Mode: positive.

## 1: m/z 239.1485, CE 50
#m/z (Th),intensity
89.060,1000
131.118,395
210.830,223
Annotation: The ion is C10H23O6+. Retention 10.9 min.
Fragment ions: 89.060: C4H9O2+
Chance of each structure for C10H22O6 [M+H]+: pentaethylene glycol, OCCOCCOCCOCCOCCO, p=48% | other, p=52%

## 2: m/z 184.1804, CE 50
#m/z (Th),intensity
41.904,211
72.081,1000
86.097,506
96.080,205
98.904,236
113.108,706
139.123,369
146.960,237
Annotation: The ion is C10H22N3+. Retention 10.9 min.
Fragment ions: 72.081: C4H10N+ | 86.097: C5H12N+ | 96.080: C6H10N+ | 113.108: C6H13N2+ | 139.123: C8H15N2+

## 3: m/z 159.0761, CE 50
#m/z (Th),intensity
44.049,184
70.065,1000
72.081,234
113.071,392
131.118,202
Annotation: C6H11N2O3+; most likely C6H10N2O3 as [M+H]+. No structure assigned. Retention 10.9 min.
Fragment ions: 44.049: C2H6N+ | 70.065: C4H8N+ | 72.081: C4H10N+ | 113.071: C5H9N2O+
Chance of each structure for C6H10N2O3 [M+H]+: 6-methyl-2-oxo-1,3-diazinane-4-carboxylic acid, CC1CC(C(=O)O)NC(=O)N1, p=21% | 2-oxo-1,3-diazepane-4-carboxylic acid, O=C1NCCCC(C(=O)O)N1, p=4% | other, p=75%

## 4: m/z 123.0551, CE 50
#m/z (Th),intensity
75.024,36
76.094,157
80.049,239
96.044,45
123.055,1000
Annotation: C6H7N2O+; most likely C6H6N2O as [M+H]+. No structure assigned. Retention 11.0 min.
Fragment ions: 80.049: C5H6N+ | 96.044: C5H6NO+ | 123.055: precursor
Chance of each structure for C6H6N2O [M+H]+: Nicotinamide, NC(=O)c1cccnc1, p=49% | Isonicotinamide, NC(=O)c1ccncc1, p=27% | other, p=24%

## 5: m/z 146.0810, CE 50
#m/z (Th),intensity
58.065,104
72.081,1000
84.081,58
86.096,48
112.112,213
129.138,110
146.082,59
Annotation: C6H12NO3+; most likely C6H11NO3 as [M+H]+. No structure assigned. Class: Carboxylic acids and derivatives. Retention 11.0 min.
Fragment ions: 58.065: C3H8N+ | 72.081: C4H10N+ | 84.081: C5H10N+ | 146.082: precursor

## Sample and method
Sample origin: Homo sapiens (uninfected)
Acquired on: Thermo Orbitrap Exploris 240
This injection: health: uninfected; time: 12 h; treatment: vehicle (DMSO); material: red blood cells; chromatography: HILIC; Atlantis Premier BEH Z-HILIC (100 x 2.1mm, 1.7um)
Project: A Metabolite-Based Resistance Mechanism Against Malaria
